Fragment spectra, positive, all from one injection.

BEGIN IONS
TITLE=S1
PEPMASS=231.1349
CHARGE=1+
83.0609 58 C4H7N2+
107.0608 43 C6H7N2+
109.0763 39 C6H9N2+
110.0717 54 C5H8N3+
111.0808 25
112.0886 36
122.0714 43 C6H8N3+
124.0870 45 C6H10N3+
132.9664 28
136.0887 31
137.0839 28
148.0868 100 C8H10N3+ loss of C3H5N3
149.0723 46
149.0840 90
150.0662 99
151.0980 47 C7H11N4+ loss of C4H4N2
173.0840 28
174.1050 28
175.0977 38 C9H11N4+ loss of C2H4N2
189.1136 62 C10H13N4+ loss of CH2N2
190.1092 71 C9H12N5+ loss of C2H3N
191.1187 28
END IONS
Ion formula C11H15N6+; adduct and structure open. This ion alone may not settle the call. Observed at 7.6 min.

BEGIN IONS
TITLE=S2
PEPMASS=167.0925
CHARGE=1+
124.0871 11 C6H10N3+ loss of HNCO
125.0822 100 C5H9N4+ loss of C2H2O
126.0856 6
167.0924 14 C7H11N4O+ precursor
END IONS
Likely formula C7H10N4O ([M+H]+, ion C7H11N4O+). Likely class: Organonitrogen compounds. Observed at 7.3 min.
Structure candidates for C7H10N4O [M+H]+, most likely first: CC(=O)Nc1nc(C)nc(C)n1 (in silico), p=0.06 | CC(=O)Nc1nnc(C)c(C)n1 (in silico), p=0.05 | N-[6-(methylamino)pyrimidin-4-yl]acetamide, CNc1cc(NC(C)=O)ncn1, p=0.04 | none of these, p=0.85

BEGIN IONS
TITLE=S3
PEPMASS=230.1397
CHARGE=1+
80.9485 1
107.0606 4 C6H7N2+
118.9507 1
121.9731 2
124.0870 2 C6H10N3+
148.0867 21 C8H10N3+ loss of C4H6N2
149.0709 11 C6H7N5+•
149.0921 2
165.9649 2
172.0867 2 C10H10N3+ loss of C2H6N2
184.8888 2
189.1133 15 C10H13N4+ loss of C2H3N
190.0999 8
190.1184 2
213.1133 4 C12H13N4+ loss of NH3
230.1399 100 C12H16N5+ precursor
END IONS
Ion formula C12H16N5+; adduct and structure open. Observed at 7.8 min.

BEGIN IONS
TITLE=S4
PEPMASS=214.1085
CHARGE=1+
88.0770 7
95.0869 9
105.0462 7
107.0607 9 C6H7N2+
122.0715 18 C6H8N3+ loss of C5H4N2
132.0557 30 C7H6N3+ loss of C4H6N2
133.0651 23
134.0728 24
146.0732 13
147.0681 9 C7H7N4+ loss of C4H5N
149.0842 7
161.0842 8
173.0821 95 C9H9N4+ loss of C2H3N
174.0782 16 C8H8N5+ loss of C3H4
174.0901 100 C9H10N4+•
175.0981 24 C9H11N4+ loss of C2HN
176.1081 9
187.0975 15
188.0946 9 C9H10N5+ loss of C2H2
188.1068 14 C10H12N4+•
192.0220 12
214.1090 42 C11H12N5+ precursor
END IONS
Ion formula C11H12N5+; adduct and structure open. Observed at 7.2 min.

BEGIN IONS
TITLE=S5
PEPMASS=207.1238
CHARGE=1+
80.9484 31
82.9454 10
83.0609 19 C4H7N2+
84.0448 4 C4H6NO+
107.0608 5 C6H7N2+
115.9643 33
117.9597 12
124.0870 49 C6H10N3+ loss of C4H5NO
125.0711 8 C6H9N2O+ loss of C4H6N2
133.9748 12
135.9700 5
148.0868 41 C8H10N3+ loss of C2H5NO
149.0709 13 C8H9N2O+ loss of C2H6N2
149.0901 4
150.0654 5
165.1134 100 C8H13N4+ loss of C2H2O
166.0974 30 C8H12N3O+ loss of C2H3N
166.1168 9
184.0014 5
190.0974 6 C10H12N3O+ loss of NH3
207.1236 44 C10H15N4O+ precursor
END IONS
Ion formula C10H15N4O+; adduct and structure open. Observed at 7.8 min.

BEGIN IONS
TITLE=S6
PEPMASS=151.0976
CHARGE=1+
82.0657 4 C5H8N+ loss of C2H3N3
83.0609 10 C4H7N2+ loss of C3H4N2
85.0765 5 C4H9N2+ loss of C3H2N2
87.0045 5
88.0047 8
95.0608 10 C5H7N2+ loss of C2H4N2
97.0099 4
97.0764 8 C5H9N2+ loss of C2H2N2
109.0764 17 C6H9N2+ loss of CH2N2
110.0716 60 C5H8N3+ loss of C2H3N
111.0795 100
111.0911 17 C6H11N2+ loss of CN2
112.0875 31 C5H10N3+ loss of C2HN
122.0714 7 C6H8N3+ loss of CH3N
124.0871 17 C6H10N3+ loss of HCN
134.0712 11 C7H8N3+ loss of NH3
135.0918 5
136.0868 11
151.0977 83 C7H11N4+ precursor
END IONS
Ion formula C7H11N4+; adduct and structure open. Observed at 6.7 min.

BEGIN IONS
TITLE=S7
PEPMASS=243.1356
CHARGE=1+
95.0870 7
107.0870 7
109.0775 7
110.0715 11 C5H8N3+
120.0572 9
122.0728 8
134.0727 10 C7H8N3+
136.0884 11 C7H10N3+
137.0839 10
161.0821 74 C8H9N4+ loss of C4H6N2
163.0998 7
163.1502 12
175.1006 9
176.0954 7
179.0925 25
180.1769 17
202.1086 100 C10H12N5+ loss of C2H3N
203.1176 13 C10H13N5+•
220.1191 69
221.1251 8
226.1798 75
243.1355 39 C12H15N6+ precursor
END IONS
Ion formula C12H15N6+; adduct and structure open. This ion alone may not settle the call. Observed at 7.1 min.

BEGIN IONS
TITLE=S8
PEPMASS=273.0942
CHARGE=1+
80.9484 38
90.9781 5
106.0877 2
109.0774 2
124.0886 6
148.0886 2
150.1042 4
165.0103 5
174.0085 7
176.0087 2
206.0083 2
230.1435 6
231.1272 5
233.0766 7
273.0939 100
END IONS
No annotation. Observed at 7.7 min.

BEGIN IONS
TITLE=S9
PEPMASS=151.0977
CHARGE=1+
83.0609 8 C4H7N2+ loss of C3H4N2
84.0561 4 C3H6N3+ loss of C4H5N
85.0765 4 C4H9N2+ loss of C3H2N2
88.0047 6
95.0608 8 C5H7N2+ loss of C2H4N2
97.0764 7 C5H9N2+ loss of C2H2N2
109.0764 16 C6H9N2+ loss of CH2N2
110.0716 59 C5H8N3+ loss of C2H3N
111.0794 100
111.0911 18 C6H11N2+ loss of CN2
112.0875 33 C5H10N3+ loss of C2HN
122.0714 7 C6H8N3+ loss of CH3N
124.0870 21 C6H10N3+ loss of HCN
134.0712 10 C7H8N3+ loss of NH3
135.0916 5
136.0868 10
151.0976 84 C7H11N4+ precursor
END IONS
Ion formula C7H11N4+; adduct and structure open. Observed at 7.4 min.

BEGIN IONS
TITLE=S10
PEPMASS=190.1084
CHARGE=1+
80.0500 9 C5H6N+
81.0453 4 C4H5N2+
83.0610 4 C4H7N2+
107.0607 14 C6H7N2+ loss of C3H5N3
108.0560 12 C5H6N3+ loss of C4H6N2
109.0762 7 C6H9N2+ loss of C3H3N3
110.0715 14 C5H8N3+ loss of C4H4N2
111.0795 9
122.0714 8 C6H8N3+ loss of C3H4N2
124.0871 9 C6H10N3+ loss of C3H2N2
134.0713 5 C7H8N3+ loss of C2H4N2
148.0867 21 C8H10N3+ loss of CH2N2
149.0231 6
149.0820 100 C7H9N4+ loss of C2H3N
150.0884 10
150.1024 7 C8H12N3+ loss of CN2
151.0973 7
163.0975 8 C8H11N4+ loss of HCN
167.0064 6
173.0821 10 C9H9N4+ loss of NH3
175.0974 6
190.1085 30 C9H12N5+ precursor
END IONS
Ion formula C9H12N5+; adduct and structure open. Observed at 6.7 min.

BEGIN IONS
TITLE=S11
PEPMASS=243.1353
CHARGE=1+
81.0712 9
83.0868 9 C6H11+
95.0618 10
110.0729 11
120.0572 11
122.0730 11
134.0719 12 C7H8N3+
135.0664 12 C6H7N4+
136.0870 12 C7H10N3+
161.0820 88 C8H9N4+ loss of C4H6N2
162.0901 10 C8H10N4+•
163.0998 9
163.1481 14
179.0928 23
180.1749 18
187.1003 9
202.1085 100 C10H12N5+ loss of C2H3N
203.1093 12
203.1174 12 C10H13N5+•
220.1190 62
226.1799 80
243.1356 52 C12H15N6+ precursor
END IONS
Ion formula C12H15N6+; adduct and structure open. This ion alone may not settle the call. Observed at 6.6 min.

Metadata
Listed for the study as a whole: Homo sapiens, environmental samples
Instrument: Orbitrap (Q-Exactive)
Study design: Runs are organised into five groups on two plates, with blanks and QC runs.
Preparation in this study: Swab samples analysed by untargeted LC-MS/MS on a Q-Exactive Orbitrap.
Material: swab
